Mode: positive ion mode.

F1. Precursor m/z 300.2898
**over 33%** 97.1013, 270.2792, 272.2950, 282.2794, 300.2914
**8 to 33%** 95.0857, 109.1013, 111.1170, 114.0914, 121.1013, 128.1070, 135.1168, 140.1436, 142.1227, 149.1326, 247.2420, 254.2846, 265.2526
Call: C18H38NO2+; most likely C18H37NO2 as [M+H]+. No structure assigned. (p = 0.92). RT = 1486 s.
Fragment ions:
m/z 95.0857 C7H11+
m/z 97.1013 C7H13+
m/z 109.1013 C8H13+
m/z 111.1170 C8H15+
m/z 114.0914 C6H12NO+
m/z 121.1013 C9H13+
m/z 128.1070 C7H14NO+
m/z 135.1168 C10H15+
m/z 140.1436 C9H18N+
m/z 142.1227 C8H16NO+
m/z 149.1326 C11H17+
m/z 247.2420 C18H31+ loss of 2 H2O + NH3
m/z 254.2846 C17H36N+ loss of CH2O2
m/z 265.2526 C18H33O+ loss of H2O + NH3
m/z 270.2792 C17H36NO+ loss of CH2O
m/z 272.2950 C17H38NO+ loss of CO
m/z 282.2794 C18H36NO+ loss of H2O
m/z 300.2914 precursor

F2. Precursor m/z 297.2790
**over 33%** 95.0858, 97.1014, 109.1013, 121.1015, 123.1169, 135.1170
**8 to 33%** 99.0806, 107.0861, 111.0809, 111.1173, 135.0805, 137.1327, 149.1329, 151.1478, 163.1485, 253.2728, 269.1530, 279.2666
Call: C19H37O2+; most likely C19H36O2 as [M+H]+. No structure assigned. (p = 0.84). RT = 1507 s.
Fragment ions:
m/z 95.0858 C7H11+
m/z 97.1014 C7H13+
m/z 99.0806 C6H11O+
m/z 107.0861 C8H11+
m/z 109.1013 C8H13+
m/z 111.0809 C7H11O+
m/z 111.1173 C8H15+
m/z 121.1015 C9H13+
m/z 123.1169 C9H15+
m/z 135.1170 C10H15+
m/z 137.1327 C10H17+
m/z 149.1329 C11H17+
m/z 151.1478 C11H19+
m/z 163.1485 C12H19+
m/z 279.2666 C19H35O+ loss of H2O

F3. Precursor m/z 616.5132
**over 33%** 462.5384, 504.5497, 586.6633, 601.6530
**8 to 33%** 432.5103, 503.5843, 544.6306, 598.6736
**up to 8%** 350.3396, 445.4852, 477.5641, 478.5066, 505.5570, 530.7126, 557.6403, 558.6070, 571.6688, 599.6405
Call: Not annotated. RT = 1832 s

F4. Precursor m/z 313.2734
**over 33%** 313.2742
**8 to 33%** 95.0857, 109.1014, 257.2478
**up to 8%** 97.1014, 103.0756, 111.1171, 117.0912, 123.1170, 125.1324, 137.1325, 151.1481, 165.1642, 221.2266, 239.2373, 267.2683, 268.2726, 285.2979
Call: The ion is C19H37O3+. Class: Glycerolipids. (p = 1.00). RT = 1549 s.
Fragment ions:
m/z 95.0857 C7H11+
m/z 97.1014 C7H13+
m/z 103.0756 C5H11O2+
m/z 109.1014 C8H13+
m/z 111.1171 C8H15+
m/z 117.0912 C6H13O2+
m/z 123.1170 C9H15+
m/z 125.1324 C9H17+
m/z 137.1325 C10H17+
m/z 151.1481 C11H19+
m/z 165.1642 C12H21+
m/z 221.2266 C16H29+ loss of C3H8O3
m/z 239.2373 C16H31O+ loss of C3H6O2
m/z 257.2478 C16H33O2+ loss of C3H4O
m/z 267.2683 C18H35O+ loss of CH2O2
m/z 313.2742 precursor

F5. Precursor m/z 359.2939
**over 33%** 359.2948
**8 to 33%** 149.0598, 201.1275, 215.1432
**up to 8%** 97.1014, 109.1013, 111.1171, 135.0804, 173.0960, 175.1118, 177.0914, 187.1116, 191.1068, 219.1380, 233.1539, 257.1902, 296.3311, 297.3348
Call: Precursor ion composition C24H39O2+; no structure assigned. RT = 2062 s.
Fragment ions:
m/z 97.1014 C7H13+
m/z 109.1013 C8H13+
m/z 111.1171 C8H15+
m/z 135.0804 C9H11O+
m/z 149.0598 C9H9O2+
m/z 173.0960 C12H13O+
m/z 175.1118 C12H15O+
m/z 177.0914 C11H13O2+
m/z 187.1116 C13H15O+
m/z 191.1068 C12H15O2+
m/z 201.1275 C14H17O+
m/z 215.1432 C15H19O+
m/z 219.1380 C14H19O2+
m/z 233.1539 C15H21O2+
m/z 257.1902 C18H25O+
m/z 359.2948 precursor

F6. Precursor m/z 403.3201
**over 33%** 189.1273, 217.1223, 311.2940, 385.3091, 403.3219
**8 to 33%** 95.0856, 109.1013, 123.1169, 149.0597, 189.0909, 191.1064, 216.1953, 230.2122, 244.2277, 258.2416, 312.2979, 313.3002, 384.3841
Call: Tentative composition C26H43O3+. (p = 0.81). RT = 1750 s.
Fragment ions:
m/z 95.0856 C7H11+
m/z 109.1013 C8H13+
m/z 123.1169 C9H15+
m/z 149.0597 C9H9O2+
m/z 189.0909 C12H13O2+
m/z 189.1273 C13H17O+
m/z 191.1064 C12H15O2+
m/z 217.1223 C14H17O2+
m/z 311.2940 C20H39O2+ loss of C6H4O
m/z 385.3091 C26H41O2+ loss of H2O
m/z 403.3219 precursor

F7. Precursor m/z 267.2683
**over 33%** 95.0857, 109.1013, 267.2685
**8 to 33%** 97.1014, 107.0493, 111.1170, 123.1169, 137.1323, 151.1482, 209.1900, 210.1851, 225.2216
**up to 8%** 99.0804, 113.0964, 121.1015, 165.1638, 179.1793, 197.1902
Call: Tentative composition C18H35O+. (p = 0.80). RT = 1427 s.
Fragment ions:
m/z 95.0857 C7H11+
m/z 97.1014 C7H13+
m/z 99.0804 C6H11O+
m/z 109.1013 C8H13+
m/z 111.1170 C8H15+
m/z 113.0964 C7H13O+
m/z 121.1015 C9H13+
m/z 123.1169 C9H15+
m/z 137.1323 C10H17+
m/z 151.1482 C11H19+
m/z 165.1638 C12H21+
m/z 179.1793 C13H23+ loss of C5H12O
m/z 197.1902 C13H25O+ loss of C5H10
m/z 209.1900 C14H25O+ loss of C4H10
m/z 225.2216 C15H29O+ loss of C3H6
m/z 267.2685 precursor

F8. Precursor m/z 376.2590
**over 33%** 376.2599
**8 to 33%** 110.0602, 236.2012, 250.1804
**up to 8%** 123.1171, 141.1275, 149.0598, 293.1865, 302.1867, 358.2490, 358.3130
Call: C21H34N3O3+ fits the precursor and fragments; [M+H]+ of C21H33N3O3. Structure not assigned. RT = 1774 s.
Fragment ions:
m/z 110.0602 C6H8NO+
m/z 236.2012 C15H26NO+
m/z 250.1804 C15H24NO2+
m/z 293.1865 C16H25N2O3+ loss of C5H9N
m/z 302.1867 C17H24N3O2+ loss of C4H10O
m/z 376.2599 precursor

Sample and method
Organism: Homo sapiens
Instrument: LTQ Orbitrap Velos
Material: primary human airway epithelial cells
Time: 24 h
Treatment: mock infection
Method: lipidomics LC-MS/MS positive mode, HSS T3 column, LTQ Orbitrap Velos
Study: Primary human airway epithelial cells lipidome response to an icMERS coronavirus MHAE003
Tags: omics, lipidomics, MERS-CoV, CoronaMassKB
